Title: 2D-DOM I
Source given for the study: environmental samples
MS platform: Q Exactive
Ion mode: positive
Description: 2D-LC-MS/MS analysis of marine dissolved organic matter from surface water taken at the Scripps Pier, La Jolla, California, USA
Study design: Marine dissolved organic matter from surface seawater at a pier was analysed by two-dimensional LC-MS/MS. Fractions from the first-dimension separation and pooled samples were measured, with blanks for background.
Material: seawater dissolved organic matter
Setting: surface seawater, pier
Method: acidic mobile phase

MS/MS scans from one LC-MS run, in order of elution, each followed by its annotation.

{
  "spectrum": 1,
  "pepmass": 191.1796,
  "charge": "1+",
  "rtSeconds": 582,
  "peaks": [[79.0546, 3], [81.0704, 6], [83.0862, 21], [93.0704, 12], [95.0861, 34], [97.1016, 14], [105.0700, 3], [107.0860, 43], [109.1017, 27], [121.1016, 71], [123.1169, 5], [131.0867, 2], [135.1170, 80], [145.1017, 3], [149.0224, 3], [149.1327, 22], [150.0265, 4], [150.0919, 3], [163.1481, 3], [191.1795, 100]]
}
Composition C14H23+; not identified further. (p = 1.00).
Peak assignments: 81.0704 C6H9+; 83.0862 C6H11+; 93.0704 C7H9+ loss of C7H14; 95.0861 C7H11+ loss of C7H12; 97.1016 C7H13+ loss of C7H10; 105.0700 C8H9+ loss of C6H14; 107.0860 C8H11+ loss of C6H12; 109.1017 C8H13+ loss of C6H10; 121.1016 C9H13+ loss of C5H10; 123.1169 C9H15+ loss of C5H8; 135.1170 C10H15+ loss of C4H8; 149.1327 C11H17+ loss of C3H6; 163.1481 C12H19+ loss of C2H4; 191.1795 C14H23+ (precursor)

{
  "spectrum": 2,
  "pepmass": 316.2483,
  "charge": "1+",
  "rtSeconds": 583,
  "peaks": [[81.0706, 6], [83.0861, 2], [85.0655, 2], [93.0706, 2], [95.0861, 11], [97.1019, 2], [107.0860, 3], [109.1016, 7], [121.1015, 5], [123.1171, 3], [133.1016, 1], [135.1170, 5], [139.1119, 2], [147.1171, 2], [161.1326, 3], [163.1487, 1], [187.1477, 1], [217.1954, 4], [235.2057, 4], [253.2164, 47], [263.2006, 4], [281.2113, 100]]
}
Composition C17H34NO4+; not identified further. (p = 1.00).
Peak assignments: 81.0706 C6H9+; 95.0861 C7H11+; 109.1016 C8H13+; 121.1015 C9H13+; 135.1170 C10H15+; 217.1954 C16H25+ loss of CH9NO4; 253.2164 C16H29O2+ loss of CH5NO2; 263.2006 C17H27O2+ loss of 2 H2O + NH3; 281.2113 C17H29O3+ loss of H2O + NH3

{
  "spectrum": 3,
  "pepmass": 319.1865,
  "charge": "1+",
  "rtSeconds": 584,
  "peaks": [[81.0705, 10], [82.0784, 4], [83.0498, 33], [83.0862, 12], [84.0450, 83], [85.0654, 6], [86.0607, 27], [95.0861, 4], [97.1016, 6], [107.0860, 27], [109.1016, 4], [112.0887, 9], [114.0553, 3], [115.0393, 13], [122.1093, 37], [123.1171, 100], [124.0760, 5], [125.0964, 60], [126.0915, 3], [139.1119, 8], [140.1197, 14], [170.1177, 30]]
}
Best ion formula, uncertain: C14H27N2O6+. This ion alone may not settle the call. (p = 0.51).
Peak assignments: 81.0705 C6H9+; 83.0498 C5H7O+; 83.0862 C6H11+; 84.0450 C4H6NO+; 85.0654 C5H9O+; 86.0607 C4H8NO+; 95.0861 C7H11+; 97.1016 C7H13+; 107.0860 C8H11+; 109.1016 C8H13+; 115.0393 C5H7O3+; 123.1171 C9H15+; 124.0760 C7H10NO+; 125.0964 C8H13O+; 139.1119 C9H15O+; 170.1177 C9H16NO2+

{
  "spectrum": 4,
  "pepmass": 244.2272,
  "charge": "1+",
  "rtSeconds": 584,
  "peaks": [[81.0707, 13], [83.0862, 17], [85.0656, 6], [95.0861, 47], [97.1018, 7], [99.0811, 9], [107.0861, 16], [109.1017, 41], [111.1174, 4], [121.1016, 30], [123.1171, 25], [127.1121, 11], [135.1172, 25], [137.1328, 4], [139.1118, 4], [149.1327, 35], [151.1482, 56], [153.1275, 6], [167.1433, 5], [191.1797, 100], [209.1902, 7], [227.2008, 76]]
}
Composition C14H30NO2+; not identified further. (p = 1.00).
Peak assignments: 81.0707 C6H9+; 83.0862 C6H11+; 85.0656 C5H9O+; 95.0861 C7H11+; 97.1018 C7H13+; 99.0811 C6H11O+; 107.0861 C8H11+; 109.1017 C8H13+; 111.1174 C8H15+; 121.1016 C9H13+; 123.1171 C9H15+; 127.1121 C8H15O+; 149.1327 C11H17+ loss of C3H13NO2; 151.1482 C11H19+ loss of C3H11NO2; 167.1433 C11H19O+ loss of C3H11NO; 191.1797 C14H23+ loss of 2 H2O + NH3; 209.1902 C14H25O+ loss of H2O + NH3; 227.2008 C14H27O2+ loss of NH3

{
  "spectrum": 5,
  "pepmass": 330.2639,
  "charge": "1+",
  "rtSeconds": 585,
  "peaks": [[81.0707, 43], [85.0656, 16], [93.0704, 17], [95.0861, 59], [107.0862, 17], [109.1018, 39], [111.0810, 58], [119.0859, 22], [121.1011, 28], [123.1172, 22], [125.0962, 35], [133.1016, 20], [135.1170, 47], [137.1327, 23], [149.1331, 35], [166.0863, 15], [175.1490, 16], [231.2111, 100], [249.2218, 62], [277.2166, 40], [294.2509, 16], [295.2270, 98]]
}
Composition C18H36NO4+; not identified further. (p = 1.00).
Peak assignments: 81.0707 C6H9+; 85.0656 C5H9O+; 93.0704 C7H9+; 95.0861 C7H11+; 107.0862 C8H11+; 109.1018 C8H13+; 111.0810 C7H11O+; 119.0859 C9H11+; 121.1011 C9H13+; 123.1172 C9H15+; 125.0962 C8H13O+; 133.1016 C10H13+; 135.1170 C10H15+; 137.1327 C10H17+; 149.1331 C11H17+; 166.0863 C9H12NO2+; 175.1490 C13H19+; 231.2111 C17H27+ loss of CH9NO4; 249.2218 C17H29O+ loss of CH7NO3; 277.2166 C18H29O2+ loss of 2 H2O + NH3; 295.2270 C18H31O3+ loss of H2O + NH3

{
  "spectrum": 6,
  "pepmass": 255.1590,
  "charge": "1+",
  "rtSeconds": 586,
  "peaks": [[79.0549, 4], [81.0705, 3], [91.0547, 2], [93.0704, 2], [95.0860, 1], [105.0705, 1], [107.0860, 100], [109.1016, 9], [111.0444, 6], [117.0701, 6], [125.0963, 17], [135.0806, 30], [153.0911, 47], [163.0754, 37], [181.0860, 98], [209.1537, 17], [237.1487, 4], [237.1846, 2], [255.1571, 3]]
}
Likely formula C14H22O4 ([M+H]+, ion C14H23O4+). (p = 0.96).
Peak assignments: 107.0860 C8H11+; 109.1016 C8H13+; 111.0444 C6H7O2+; 117.0701 C9H9+; 125.0963 C8H13O+; 135.0806 C9H11O+; 153.0911 C9H13O2+; 181.0860 C10H13O3+ loss of C4H10O; 209.1537 C13H21O2+ loss of CH2O2; 237.1487 C14H21O3+ loss of H2O; 255.1571 C14H23O4+ (precursor)

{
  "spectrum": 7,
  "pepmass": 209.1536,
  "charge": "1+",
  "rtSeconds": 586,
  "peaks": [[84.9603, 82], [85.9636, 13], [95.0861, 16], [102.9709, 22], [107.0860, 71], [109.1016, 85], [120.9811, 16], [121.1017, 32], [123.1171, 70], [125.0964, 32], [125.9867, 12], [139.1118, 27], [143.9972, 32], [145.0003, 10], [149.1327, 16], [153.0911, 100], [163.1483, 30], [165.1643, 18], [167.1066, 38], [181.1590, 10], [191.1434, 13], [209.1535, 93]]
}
Composition C13H21O2+; not identified further. (p = 0.99).
Peak assignments: 95.0861 C7H11+; 107.0860 C8H11+; 109.1016 C8H13+; 121.1017 C9H13+ loss of C4H8O2; 123.1171 C9H15+ loss of C4H6O2; 125.0964 C8H13O+ loss of C5H8O; 139.1118 C9H15O+ loss of C4H6O; 149.1327 C11H17+ loss of C2H4O2; 153.0911 C9H13O2+ loss of C4H8; 163.1483 C12H19+ loss of CH2O2; 165.1643 C12H21+ loss of CO2; 167.1066 C10H15O2+ loss of C3H6; 181.1590 C12H21O+ loss of CO; 191.1434 C13H19O+ loss of H2O; 209.1535 C13H21O2+ (precursor)

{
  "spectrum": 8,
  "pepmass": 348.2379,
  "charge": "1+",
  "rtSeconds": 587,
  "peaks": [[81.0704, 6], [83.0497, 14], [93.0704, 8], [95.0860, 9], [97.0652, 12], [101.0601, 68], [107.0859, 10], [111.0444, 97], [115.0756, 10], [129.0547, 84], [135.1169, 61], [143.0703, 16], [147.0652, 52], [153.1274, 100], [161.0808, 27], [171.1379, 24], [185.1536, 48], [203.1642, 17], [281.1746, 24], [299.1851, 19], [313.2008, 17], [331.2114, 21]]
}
Likely formula C17H30O6 ([M+NH4]+, ion C17H34NO6+). Likely class: Fatty Acyls. (p = 0.99).
Peak assignments: 81.0704 C6H9+; 83.0497 C5H7O+; 93.0704 C7H9+; 95.0860 C7H11+; 97.0652 C6H9O+; 101.0601 C5H9O2+; 107.0859 C8H11+; 111.0444 C6H7O2+; 115.0756 C6H11O2+; 129.0547 C6H9O3+; 135.1169 C10H15+; 143.0703 C7H11O3+; 147.0652 C6H11O4+; 153.1274 C10H17O+; 161.0808 C7H13O4+; 171.1379 C10H19O2+; 185.1536 C11H21O2+; 203.1642 C11H23O3+; 281.1746 C16H25O4+ loss of CH9NO2; 299.1851 C16H27O5+ loss of CH7NO; 313.2008 C17H29O5+ loss of H2O + NH3; 331.2114 C17H31O6+ loss of NH3

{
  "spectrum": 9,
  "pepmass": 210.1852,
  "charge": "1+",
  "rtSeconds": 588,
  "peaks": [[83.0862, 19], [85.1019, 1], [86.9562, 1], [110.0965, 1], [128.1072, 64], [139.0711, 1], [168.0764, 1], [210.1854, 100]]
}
Composition C13H24NO+; not identified further. (p = 1.00).
Peak assignments: 83.0862 C6H11+; 128.1072 C7H14NO+ loss of C6H10; 210.1854 C13H24NO+ (precursor)

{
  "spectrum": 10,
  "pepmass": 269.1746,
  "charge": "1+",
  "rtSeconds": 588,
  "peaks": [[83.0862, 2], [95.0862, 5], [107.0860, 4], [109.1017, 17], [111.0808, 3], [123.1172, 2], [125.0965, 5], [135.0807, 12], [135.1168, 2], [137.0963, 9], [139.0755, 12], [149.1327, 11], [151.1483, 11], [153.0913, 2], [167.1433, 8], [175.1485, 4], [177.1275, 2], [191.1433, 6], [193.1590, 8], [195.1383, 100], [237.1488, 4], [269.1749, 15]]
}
Likely formula C15H24O4 ([M+H]+, ion C15H25O4+). (p = 0.91).
Peak assignments: 95.0862 C7H11+; 107.0860 C8H11+; 109.1017 C8H13+; 125.0965 C8H13O+; 135.0807 C9H11O+; 137.0963 C9H13O+; 139.0755 C8H11O2+; 149.1327 C11H17+; 151.1483 C11H19+; 167.1433 C11H19O+; 175.1485 C13H19+ loss of C2H6O4; 191.1433 C13H19O+ loss of C2H6O3; 193.1590 C13H21O+ loss of C2H4O3; 195.1383 C12H19O2+ loss of C3H6O2; 237.1488 C14H21O3+ loss of CH4O; 269.1749 C15H25O4+ (precursor)

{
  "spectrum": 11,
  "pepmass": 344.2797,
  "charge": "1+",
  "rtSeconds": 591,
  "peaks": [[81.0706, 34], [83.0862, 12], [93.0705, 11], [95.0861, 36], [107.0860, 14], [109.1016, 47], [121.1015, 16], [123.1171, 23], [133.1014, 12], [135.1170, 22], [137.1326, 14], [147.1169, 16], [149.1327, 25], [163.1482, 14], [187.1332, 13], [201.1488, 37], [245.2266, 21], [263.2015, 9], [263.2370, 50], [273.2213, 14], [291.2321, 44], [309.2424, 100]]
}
Likely formula C19H34O4 ([M+NH4]+, ion C19H38NO4+). (p = 0.95).
Peak assignments: 81.0706 C6H9+; 83.0862 C6H11+; 93.0705 C7H9+; 95.0861 C7H11+; 107.0860 C8H11+; 109.1016 C8H13+; 121.1015 C9H13+; 123.1171 C9H15+; 133.1014 C10H13+; 135.1170 C10H15+; 137.1326 C10H17+; 147.1169 C11H15+; 149.1327 C11H17+; 163.1482 C12H19+; 187.1332 C10H19O3+; 201.1488 C11H21O3+; 245.2266 C18H29+ loss of CH9NO4; 263.2015 C17H27O2+ loss of C2H11NO2; 263.2370 C18H31O+ loss of CH7NO3; 273.2213 C19H29O+ loss of H9NO3; 291.2321 C19H31O2+ loss of 2 H2O + NH3; 309.2424 C19H33O3+ loss of H2O + NH3

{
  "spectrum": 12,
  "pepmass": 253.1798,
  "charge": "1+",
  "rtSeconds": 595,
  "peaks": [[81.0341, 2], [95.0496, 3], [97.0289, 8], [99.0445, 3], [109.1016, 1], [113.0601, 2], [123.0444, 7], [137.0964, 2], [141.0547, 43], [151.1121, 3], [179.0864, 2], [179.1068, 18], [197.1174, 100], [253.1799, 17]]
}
Likely formula C15H24O3 ([M+H]+, ion C15H25O3+). (p = 0.94).
Candidates for C15H24O3 [M+H]+, with the chance of each: 5,7-ditert-butyl-8-oxabicyclo[3.2.1]octane-3,6-dione, CC(C)(C)C1C(=O)C2(C(C)(C)C)CC(=O)CC1O2, p=9%; CC(C)(C)CC(=O)C=CC=CC(=O)OC(C)(C)C (in silico), p=4%; not listed, p=87%
Peak assignments: 97.0289 C5H5O2+; 123.0444 C7H7O2+; 141.0547 C7H9O3+; 179.1068 C11H15O2+ loss of C4H10O; 197.1174 C11H17O3+ loss of C4H8; 253.1799 C15H25O3+ (precursor)

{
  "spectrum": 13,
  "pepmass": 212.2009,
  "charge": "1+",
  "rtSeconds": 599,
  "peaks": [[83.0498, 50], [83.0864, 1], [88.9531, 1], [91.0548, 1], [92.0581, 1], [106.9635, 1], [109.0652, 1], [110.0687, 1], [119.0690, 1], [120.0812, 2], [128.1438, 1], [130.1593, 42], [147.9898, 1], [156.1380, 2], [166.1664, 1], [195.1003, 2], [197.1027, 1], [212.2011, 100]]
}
Likely formula C13H25NO ([M+H]+, ion C13H26NO+). Likely class: Fatty Acyls. (p = 0.99).
Candidates for C13H25NO [M+H]+, with the chance of each: CCCCCCCCNC(=O)C=C(C)C (in silico), p=19%; N,N-dibutyl-3-methylbut-2-enamide, CCCCN(CCCC)C(=O)C=C(C)C, p=3%; not listed, p=78%
Peak assignments: 83.0498 C5H7O+; 130.1593 C8H20N+ loss of C5H6O; 156.1380 C9H18NO+ loss of C4H8; 212.2011 C13H26NO+ (precursor)

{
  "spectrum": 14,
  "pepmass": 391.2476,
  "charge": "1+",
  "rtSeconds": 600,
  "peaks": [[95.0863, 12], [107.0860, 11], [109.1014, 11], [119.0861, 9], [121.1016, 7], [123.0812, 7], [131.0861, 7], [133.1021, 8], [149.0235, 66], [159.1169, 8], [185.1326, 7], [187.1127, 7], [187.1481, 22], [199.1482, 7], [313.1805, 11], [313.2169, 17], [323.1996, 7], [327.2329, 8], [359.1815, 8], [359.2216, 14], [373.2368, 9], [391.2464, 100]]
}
No confident match or formula.

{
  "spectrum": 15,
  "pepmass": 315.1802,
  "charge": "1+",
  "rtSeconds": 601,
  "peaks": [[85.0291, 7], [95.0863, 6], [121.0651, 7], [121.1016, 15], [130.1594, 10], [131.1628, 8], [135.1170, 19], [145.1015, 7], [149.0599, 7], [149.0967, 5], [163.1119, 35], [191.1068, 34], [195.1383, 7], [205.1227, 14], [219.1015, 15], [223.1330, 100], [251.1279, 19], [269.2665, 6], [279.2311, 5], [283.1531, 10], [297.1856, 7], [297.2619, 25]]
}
Likely formula C16H26O6 ([M+H]+, ion C16H27O6+). (p = 0.93).
Peak assignments: 85.0291 C4H5O2+; 95.0863 C7H11+; 121.0651 C8H9O+; 121.1016 C9H13+; 135.1170 C10H15+; 145.1015 C11H13+; 149.0599 C9H9O2+; 149.0967 C10H13O+; 163.1119 C11H15O+; 195.1383 C12H19O2+; 205.1227 C13H17O2+; 219.1015 C13H15O3+ loss of C3H12O3; 223.1330 C13H19O3+ loss of C3H8O3; 251.1279 C14H19O4+ loss of C2H8O2

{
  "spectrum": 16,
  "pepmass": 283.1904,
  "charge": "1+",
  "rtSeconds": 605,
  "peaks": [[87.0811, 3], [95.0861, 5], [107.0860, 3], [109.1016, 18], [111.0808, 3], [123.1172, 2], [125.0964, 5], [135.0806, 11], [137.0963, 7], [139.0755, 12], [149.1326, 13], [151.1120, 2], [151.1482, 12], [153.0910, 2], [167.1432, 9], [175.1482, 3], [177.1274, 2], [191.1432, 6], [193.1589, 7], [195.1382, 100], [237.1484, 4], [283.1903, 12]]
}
Likely formula C16H26O4 ([M+H]+, ion C16H27O4+). (p = 0.95).
Peak assignments: 95.0861 C7H11+; 109.1016 C8H13+; 125.0964 C8H13O+; 135.0806 C9H11O+; 137.0963 C9H13O+; 139.0755 C8H11O2+; 149.1326 C11H17+; 151.1482 C11H19+; 167.1432 C11H19O+; 191.1432 C13H19O+ loss of C3H8O3; 193.1589 C13H21O+ loss of C3H6O3; 195.1382 C12H19O2+ loss of C4H8O2; 283.1903 C16H27O4+ (precursor)

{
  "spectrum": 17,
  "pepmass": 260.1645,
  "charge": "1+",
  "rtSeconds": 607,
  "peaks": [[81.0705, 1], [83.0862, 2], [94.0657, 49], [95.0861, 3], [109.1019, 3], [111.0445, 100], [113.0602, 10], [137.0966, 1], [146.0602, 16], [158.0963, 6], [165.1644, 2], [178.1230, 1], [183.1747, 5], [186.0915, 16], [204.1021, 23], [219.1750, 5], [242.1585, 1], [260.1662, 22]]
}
Composition C16H22NO2+; not identified further. Likely class: Benzene and substituted derivatives. (p = 0.99).
Peak assignments: 94.0657 C6H8N+; 111.0445 C6H7O2+; 113.0602 C6H9O2+; 146.0602 C9H8NO+; 158.0963 C11H12N+; 186.0915 C12H12NO+ loss of C4H10O; 204.1021 C12H14NO2+ loss of C4H8; 260.1662 C16H22NO2+ (precursor)

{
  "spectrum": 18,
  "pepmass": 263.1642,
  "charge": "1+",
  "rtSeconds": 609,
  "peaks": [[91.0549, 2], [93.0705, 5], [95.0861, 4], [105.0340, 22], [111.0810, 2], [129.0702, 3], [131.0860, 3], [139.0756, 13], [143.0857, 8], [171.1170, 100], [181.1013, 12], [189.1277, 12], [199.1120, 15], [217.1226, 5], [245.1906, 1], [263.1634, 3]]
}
Composition C16H23O3+; not identified further. (p = 1.00).
Peak assignments: 93.0705 C7H9+; 105.0340 C7H5O+; 139.0756 C8H11O2+; 143.0857 C11H11+; 171.1170 C13H15+ loss of C3H8O3; 181.1013 C14H13+ loss of C2H10O3; 189.1277 C13H17O+ loss of C3H6O2; 199.1120 C14H15O+ loss of C2H8O2; 217.1226 C14H17O2+ loss of C2H6O; 263.1634 C16H23O3+ (precursor)

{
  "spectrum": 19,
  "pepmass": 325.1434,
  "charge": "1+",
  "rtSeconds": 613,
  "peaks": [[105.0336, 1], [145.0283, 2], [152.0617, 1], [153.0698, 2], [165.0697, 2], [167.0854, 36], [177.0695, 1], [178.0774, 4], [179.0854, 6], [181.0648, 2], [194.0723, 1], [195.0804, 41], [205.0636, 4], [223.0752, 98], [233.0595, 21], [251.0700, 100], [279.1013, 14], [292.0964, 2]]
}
Composition C20H21O4+; not identified further. (p = 1.00).
Peak assignments: 167.0854 C13H11+; 179.0854 C14H11+; 195.0804 C14H11O+; 223.0752 C15H11O2+; 251.0700 C16H11O3+ loss of C4H10O; 279.1013 C18H15O3+ loss of C2H6O

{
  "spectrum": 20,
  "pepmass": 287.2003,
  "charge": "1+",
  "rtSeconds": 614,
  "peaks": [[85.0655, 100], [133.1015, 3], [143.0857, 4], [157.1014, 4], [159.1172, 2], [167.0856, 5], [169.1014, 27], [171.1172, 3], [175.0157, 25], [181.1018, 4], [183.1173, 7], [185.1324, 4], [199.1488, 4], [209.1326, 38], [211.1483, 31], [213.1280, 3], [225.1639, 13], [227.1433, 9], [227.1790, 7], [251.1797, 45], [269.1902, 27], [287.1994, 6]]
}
Composition C19H27O2+; not identified further. (p = 0.99).
Peak assignments: 85.0655 C5H9O+; 157.1014 C12H13+; 169.1014 C13H13+; 183.1173 C14H15+; 185.1324 C14H17+; 209.1326 C16H17+ loss of C3H10O2; 211.1483 C16H19+ loss of C3H8O2; 225.1639 C17H21+ loss of C2H6O2; 227.1433 C16H19O+ loss of C3H8O; 251.1797 C19H23+ loss of 2 H2O; 269.1902 C19H25O+ loss of H2O; 287.1994 C19H27O2+ (precursor)

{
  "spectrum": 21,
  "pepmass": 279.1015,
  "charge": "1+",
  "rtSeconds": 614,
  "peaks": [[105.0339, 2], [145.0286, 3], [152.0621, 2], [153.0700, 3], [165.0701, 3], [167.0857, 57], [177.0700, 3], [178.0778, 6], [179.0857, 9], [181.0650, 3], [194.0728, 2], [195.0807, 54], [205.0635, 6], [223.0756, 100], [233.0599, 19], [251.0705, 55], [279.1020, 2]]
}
Composition C18H15O3+; not identified further. (p = 1.00).
Peak assignments: 167.0857 C13H11+; 179.0857 C14H11+; 195.0807 C14H11O+ loss of C4H4O2; 223.0756 C15H11O2+ loss of C3H4O; 233.0599 C16H9O2+ loss of C2H6O; 251.0705 C16H11O3+ loss of C2H4; 279.1020 C18H15O3+ (precursor)

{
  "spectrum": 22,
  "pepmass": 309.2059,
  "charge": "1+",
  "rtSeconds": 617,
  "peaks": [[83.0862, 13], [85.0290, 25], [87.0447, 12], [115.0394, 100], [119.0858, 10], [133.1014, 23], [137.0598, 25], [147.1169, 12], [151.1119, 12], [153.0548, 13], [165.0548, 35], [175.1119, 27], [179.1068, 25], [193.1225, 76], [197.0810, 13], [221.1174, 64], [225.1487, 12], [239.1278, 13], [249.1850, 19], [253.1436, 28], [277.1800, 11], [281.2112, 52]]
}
Composition C18H29O4+; not identified further. (p = 1.00).
Peak assignments: 83.0862 C6H11+; 85.0290 C4H5O2+; 87.0447 C4H7O2+; 115.0394 C5H7O3+; 119.0858 C9H11+; 133.1014 C10H13+; 137.0598 C8H9O2+; 147.1169 C11H15+; 151.1119 C10H15O+; 153.0548 C8H9O3+; 165.0548 C9H9O3+; 175.1119 C12H15O+; 179.1068 C11H15O2+; 193.1225 C12H17O2+; 197.0810 C10H13O4+; 221.1174 C13H17O3+ loss of C5H12O; 225.1487 C13H21O3+ loss of C5H8O; 239.1278 C13H19O4+ loss of C5H10; 249.1850 C16H25O2+ loss of C2H4O2; 253.1436 C14H21O4+ loss of C4H8; 277.1800 C17H25O3+ loss of CH4O; 281.2112 C17H29O3+ loss of CO

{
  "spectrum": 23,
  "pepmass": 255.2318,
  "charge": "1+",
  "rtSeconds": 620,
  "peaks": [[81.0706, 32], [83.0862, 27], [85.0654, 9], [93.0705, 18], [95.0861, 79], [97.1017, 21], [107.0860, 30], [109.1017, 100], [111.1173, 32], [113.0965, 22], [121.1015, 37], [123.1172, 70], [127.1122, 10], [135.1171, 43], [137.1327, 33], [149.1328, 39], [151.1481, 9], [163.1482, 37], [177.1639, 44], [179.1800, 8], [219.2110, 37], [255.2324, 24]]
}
Composition C16H31O2+; not identified further. (p = 1.00).
Peak assignments: 81.0706 C6H9+; 83.0862 C6H11+; 85.0654 C5H9O+; 93.0705 C7H9+; 95.0861 C7H11+; 97.1017 C7H13+; 107.0860 C8H11+; 109.1017 C8H13+; 111.1173 C8H15+; 113.0965 C7H13O+; 121.1015 C9H13+; 123.1172 C9H15+; 127.1122 C8H15O+; 135.1171 C10H15+; 137.1327 C10H17+; 151.1481 C11H19+; 177.1639 C13H21+ loss of C3H10O2; 179.1800 C13H23+ loss of C3H8O2; 219.2110 C16H27+ loss of 2 H2O; 255.2324 C16H31O2+ (precursor)

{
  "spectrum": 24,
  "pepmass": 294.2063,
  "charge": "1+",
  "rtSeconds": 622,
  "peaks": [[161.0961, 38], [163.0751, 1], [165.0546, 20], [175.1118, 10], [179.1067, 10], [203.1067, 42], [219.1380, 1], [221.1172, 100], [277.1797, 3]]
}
Composition C17H28NO3+; not identified further. Likely class: Benzene and substituted derivatives. (p = 1.00).
Peak assignments: 161.0961 C11H13O+; 165.0546 C9H9O3+; 175.1118 C12H15O+; 179.1067 C11H15O2+; 221.1172 C13H17O3+ loss of C4H11N

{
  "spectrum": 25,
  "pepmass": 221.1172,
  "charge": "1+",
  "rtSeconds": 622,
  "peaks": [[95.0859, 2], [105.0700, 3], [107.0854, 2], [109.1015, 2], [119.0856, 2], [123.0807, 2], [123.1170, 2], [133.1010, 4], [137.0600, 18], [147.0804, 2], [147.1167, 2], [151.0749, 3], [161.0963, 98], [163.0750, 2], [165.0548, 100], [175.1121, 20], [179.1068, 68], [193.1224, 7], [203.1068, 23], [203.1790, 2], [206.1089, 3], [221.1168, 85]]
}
Composition C13H17O3+; not identified further. (p = 1.00).
Peak assignments: 133.1010 C10H13+ loss of C3H4O3; 137.0600 C8H9O2+ loss of C5H8O; 161.0963 C11H13O+ loss of C2H4O2; 165.0548 C9H9O3+ loss of C4H8; 175.1121 C12H15O+ loss of CH2O2; 179.1068 C11H15O2+ loss of C2H2O; 193.1224 C12H17O2+ loss of CO; 203.1068 C13H15O2+ loss of H2O; 221.1168 C13H17O3+ (precursor)
